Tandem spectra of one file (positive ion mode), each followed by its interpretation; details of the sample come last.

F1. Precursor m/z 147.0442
65.0388 19
84.0444 15
84.0809 16
91.0542 407 C7H7+
92.0575 11
97.0075 17
105.0699 87
119.0491 999 C8H7O+
119.0855 121
120.0523 38
122.0189 15
123.9646 68
124.0148 56
128.9511 34
130.0288 15
147.0440 841 C9H7O2+ precursor
Best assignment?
Ion formula C9H7O2+; adduct and structure open. Retention time: 2.6 min.

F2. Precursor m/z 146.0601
64.9275 5
84.0808 5
91.0542 125 C7H7+
97.0074 20
105.0699 6
119.0491 305 C8H7O+
119.0855 18
122.0191 166
123.0223 8
123.9644 41
124.0148 19
128.0492 41 C9H6N+
128.9506 19
146.0599 999 C9H8NO+ precursor
Identity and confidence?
Ion formula C9H8NO+; adduct and structure open. Retention time: 2.6 min.

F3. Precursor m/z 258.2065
70.0653 23 C4H8N+
95.0852 14
215.1094 14
222.1843 101 C14H24NO+
240.1960 486 C14H26NO2+
241.1991 54
258.2062 999 C14H28NO3+ precursor
Annotation?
Ion C14H28NO3+, likely [M+H]+ of C14H27NO3; structure open. Retention time: 2.6 min.
Possible structures for C14H27NO3 [M+H]+ (probability): CC1NC(CCCCCCCC(=O)O)CCC1O, p=21%; not listed, p=79%

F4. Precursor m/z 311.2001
85.0648 426 C5H9O+
91.9612 55
132.9905 48
183.1170 88 C14H15+
209.1332 80 C16H17+
210.1733 56
227.1418 69
241.1580 102 C17H21O+
242.9204 55
251.1806 122
269.1877 95
293.1902 202 C21H25O+
311.1997 999 C21H27O2+ precursor
What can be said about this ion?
Ion formula C21H27O2+; adduct and structure open. Retention time: 2.6 min.
Possible structures (probability): CC(=O)C1CC=C2C3=C(CCC21C)C1(C)CCC(=O)C=C1CC3 as [M+H]+, p=26%; CC(=O)C1CCC2C3C=CC4=CC(=O)CCC4(C)C3C(O)CC12C as [M+H-H2O]+, p=9%; 12ss-Hydroxy-pregna-4,6-dien-3,20-dion, CC(=O)C1CCC2C3C=CC4=CC(=O)CCC4(C)C3CC(O)C12C as [M+H-H2O]+, p=8%; not listed, p=57%

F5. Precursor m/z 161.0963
55.0179 12
67.0545 82 C5H7+
79.0544 22 C6H7+
84.0226 16
84.9599 25
90.8811 14
91.0543 469 C7H7+
105.0699 323 C8H9+
106.0737 17
115.0541 23 C9H7+
117.0697 257 C9H9+
119.0854 400 C9H11+
128.0621 62 C10H8+•
133.0650 28 C9H9O+
133.1010 295 C10H13+
137.9866 25
138.0339 35
138.9868 27
143.0854 113 C11H11+
158.1004 20
161.0961 999 C11H13O+ precursor
Identity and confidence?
Ion formula C11H13O+; adduct and structure open. Retention time: 2.7 min.

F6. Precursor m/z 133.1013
54.0835 29
55.0547 38
62.9386 33
67.0546 56 C5H7+
72.9374 63
73.9380 39
74.0241 58
79.0546 85 C6H7+
86.0967 81
91.0541 755 C7H7+
92.0575 52
105.0698 999 C8H9+
106.0732 45
131.0855 47
133.1011 951 C10H13+ precursor
What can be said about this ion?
Ion formula C10H13+; adduct and structure open. Retention time: 2.8 min.

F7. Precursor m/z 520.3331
86.0969 51
87.8891 55
89.0597 999 C4H9O2+ (*CCOCCO)
100.9247 58
133.0860 659 C6H13O3+ (*CCOCCOCCO)
163.0409 58
177.1125 129 C8H17O4+ (*CCOCCOCCOCCO)
327.1502 62
Identity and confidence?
Best structure, with high confidence: undecaethylene glycol, OCCOCCOCCOCCOCCOCCOCCOCCOCCOCCOCCO (C22H46O12, [M+NH4]+). Likely class: Organooxygen compounds. Retention time: 2.9 min.
Possible structures for C22H46O12 [M+NH4]+ (probability): undecaethylene glycol, OCCOCCOCCOCCOCCOCCOCCOCCOCCOCCOCCO, p=94%; not listed, p=6%

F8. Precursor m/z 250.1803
55.0547 172 C4H7+
83.0492 75 C5H7O+
95.0010 39
98.0685 43
101.0598 196 C5H9O2+
139.8603 41
150.1277 677 C10H16N+
185.8081 56
232.7347 41
250.1803 999 C15H24NO2+ precursor
Best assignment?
Ion formula C15H24NO2+; adduct and structure open. Retention time: 2.9 min.

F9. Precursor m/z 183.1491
57.0703 44 C4H9+
62.0827 22
72.0810 999 C4H10N+
113.9639 34
118.9676 65
136.0758 328
137.0792 128
138.0920 30
156.1381 42 C9H18NO+
160.8744 31
164.0706 324
165.0739 127
Identity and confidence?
Ion formula C10H19N2O+; adduct and structure open. Retention time: 3.3 min.

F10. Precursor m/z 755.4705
64.0662 12
84.0227 11
110.8643 13
184.9033 17
320.2026 15
371.2193 111 C21H32NaO4+
389.2298 999 C21H34NaO5+
390.2321 117
400.2115 16
405.8523 16
496.9427 15
518.7294 16
592.6096 17
605.8384 15
What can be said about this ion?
Ion formula C42H68NaO10+; adduct and structure open. Likely class: Fatty Acyls. Retention time: 3.3 min.

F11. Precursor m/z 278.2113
55.0548 87 C4H7+
80.9479 307
101.0599 144 C5H9O2+
129.8599 39
178.1591 432 C12H20N+
278.2110 999 C17H28NO2+ precursor
Annotation?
Ion formula C17H28NO2+; adduct and structure open. Retention time: 3.5 min.

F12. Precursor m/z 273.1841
59.9769 48
63.0816 46
85.0658 50
93.0706 50 C7H9+
98.9635 56
105.0700 68 C8H9+
119.0858 62 C9H11+
131.0857 666 C10H11+
145.1013 340 C11H13+
148.0759 81
157.1013 202 C12H13+
159.1167 186 C12H15+
171.1177 78 C13H15+
211.1487 85 C16H19+
213.1637 751 C16H21+
255.2106 67
273.1851 999 C18H25O2+ precursor
Annotation?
Ion formula C18H25O2+; adduct and structure open. Retention time: 3.7 min.
Possible structures for C18H24O2 [M+H]+ (probability): CC1(CC(=O)O)CCCC2(C)c3ccccc3CCC12 (in silico), p=9%; COC(=O)C1(C)CCCC2(C)c3ccccc3CCC12, p=4%; Cc1ccc2c(c1)C1(C)CCCC(C)(C(=O)O)C1CC2, p=3%; not listed, p=84%

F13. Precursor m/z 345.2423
81.0700 95 C6H9+
85.0648 999 C5H9O+
93.0699 73 C7H9+
107.0854 87 C8H11+
121.1011 96 C9H13+
145.1017 71 C11H13+
147.1167 273 C11H15+
149.1328 95 C11H17+
159.1169 403 C12H15+
161.1327 144 C12H17+
171.1176 77 C13H15+
173.1321 152 C13H17+
253.1946 792 C19H25+
254.2003 114
271.2055 136 C19H27O+
281.2263 149 C21H29+
299.2332 89
311.3076 72
327.1977 115
327.2315 937 C22H31O2+
328.2363 79
345.2422 323 C22H33O3+ precursor
What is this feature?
Ion formula C22H33O3+; adduct and structure open. Likely class: Steroids and steroid derivatives. Retention time: 4.0 min.

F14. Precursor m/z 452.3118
83.0606 48 C4H7N2+
95.0605 107 C5H7N2+
110.0712 788 C5H8N3+
112.0870 85 C5H10N3+
126.0919 25
155.0620 21
156.0766 299 C6H10N3O2+
166.1857 21
268.1607 22
307.1971 22
406.3060 157 C23H40N3O3+
452.3118 999 C24H42N3O5+ precursor
Best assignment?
Ion C24H42N3O5+, likely [M+H]+ of C24H41N3O5; structure open. Likely class: Carboxylic acids and derivatives. Retention time: 4.0 min.
Possible structures for C24H41N3O5 [M+H]+ (probability): O=C(O)CCCCCCCCCCCCCCCCC(=O)NC(Cc1cnc[nH]1)C(=O)O (in silico), p=9%; O=C(CCCCCCCC1OC1CCCCCCCCO)NC(Cc1cnc[nH]1)C(=O)O (in silico), p=5%; not listed, p=86%

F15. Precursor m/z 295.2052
81.0700 39 C6H9+
85.0647 76 C5H9O+
93.0699 32 C7H9+
141.0698 39 C11H9+
145.1008 28 C11H13+
155.0855 80 C12H11+
169.1017 37 C13H13+
173.1324 32 C13H17+
197.1325 62 C15H17+
207.1171 36 C16H15+
211.1480 162 C16H19+
213.1271 182 C15H17O+
221.1331 34 C17H17+
225.1268 93 C16H17O+
225.1644 55 C17H21+
227.1433 41 C16H19O+
239.1432 112 C17H19O+
251.1786 69 C19H23+
253.1955 143 C19H25+
267.2112 154 C20H27+
277.1942 86 C21H25+
295.2050 999 C21H27O+ precursor
What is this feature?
Ion formula C21H27O+; adduct and structure open. Retention time: 4.1 min.

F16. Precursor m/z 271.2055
81.0701 50 C6H9+
85.0650 148 C5H9O+
93.0704 38 C7H9+
95.0857 53 C7H11+
107.0856 70 C8H11+
119.0859 52 C9H11+
131.0853 67 C10H11+
133.1014 61 C10H13+
145.1014 138 C11H13+
147.1166 57 C11H15+
149.1326 44 C11H17+
171.1168 58 C13H15+
173.1327 50 C13H17+
187.1488 55 C14H19+
197.1323 158 C15H17+
211.1475 65 C16H19+
213.1637 69 C16H21+
225.1644 52 C17H21+
227.1791 81 C17H23+
229.1945 58 C17H25+
253.1955 292 C19H25+
271.2055 999 C19H27O+ precursor
Identity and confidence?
Ion formula C19H27O+; adduct and structure open. Likely class: Steroids and steroid derivatives. Retention time: 4.1 min.

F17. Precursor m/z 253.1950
70.0502 25
120.9072 27
137.0590 93
141.0696 155 C11H9+
143.0851 35 C11H11+
145.1008 32 C11H13+
155.0854 143 C12H11+
169.1002 36 C13H13+
183.1164 160 C14H15+
185.1335 30
197.1321 117 C15H17+
211.1481 192 C16H19+
225.1636 52 C17H21+
253.1947 999 C19H25+ precursor
What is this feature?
Ion formula C19H25+; adduct and structure open. Retention time: 4.1 min.

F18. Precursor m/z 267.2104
51.0253 42
141.0696 113 C11H9+
155.0858 116 C12H11+
169.1010 133 C13H13+
197.1326 343 C15H17+
211.1487 348 C16H19+
225.1639 95 C17H21+
239.1793 84 C18H23+
267.2107 999 C20H27+ precursor
What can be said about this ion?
Ion formula C20H27+; adduct and structure open. Retention time: 4.1 min.

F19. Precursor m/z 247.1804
122.0964 999 C8H12N+
123.1009 66
124.0870 105
126.0913 125 C7H12NO+
171.1531 63
195.1046 70
247.1834 428 C15H23N2O+ precursor
Which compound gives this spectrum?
Ion formula C15H23N2O+; adduct and structure open. Retention time: 4.1 min.

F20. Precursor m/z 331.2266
81.0700 65 C6H9+
85.0649 115 C5H9O+
93.0698 67 C7H9+
107.0852 79 C8H11+
119.0856 52 C9H11+
135.1170 58 C10H15+
145.1017 83 C11H13+
147.1171 71 C11H15+
157.1017 83 C12H13+
159.1167 101 C12H15+
161.1324 81 C12H17+
175.1483 51 C13H19+
185.1330 81 C14H17+
199.1474 61 C15H19+
241.1947 53 C18H25+
253.1954 119 C19H25+
271.2050 241 C19H27O+
289.2178 84
295.2060 214 C21H27O+
298.3041 53
313.2154 515 C21H29O2+
331.2265 999 C21H31O3+ precursor
Identity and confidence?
Ion formula C21H31O3+; adduct and structure open. Likely class: Steroids and steroid derivatives. Retention time: 4.1 min.
Possible structures for C21H30O3 [M+H]+ (probability): 4beta,5beta-Epoxypregnane-3,20-dione, CC(=O)C1CCC2C3CCC45OC4C(=O)CCC5(C)C3CCC12C, p=20%; CC(=O)C1CCC2C3CC(=O)C4CC(=O)CCC4(C)C3CCC12C, p=12%; CC(=O)C1CCC2C3CCC4CC(=O)C(=O)CC4(C)C3CCC12C, p=12%; CC(=O)C1CCC2C3CCC4CC(=O)CCC4(C)C3CCC12C=O, p=7%; CC(=O)C1CCC2C3CCC4C(=O)C(=O)CCC4(C)C3CCC12C, p=6%; not listed, p=43%

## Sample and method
Source: Rattus
MS platform: Q Exactive
Preparation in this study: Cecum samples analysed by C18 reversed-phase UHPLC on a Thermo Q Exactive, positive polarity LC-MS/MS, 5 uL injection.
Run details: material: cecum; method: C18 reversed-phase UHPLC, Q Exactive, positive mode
Title: SEED - Rat Cecum
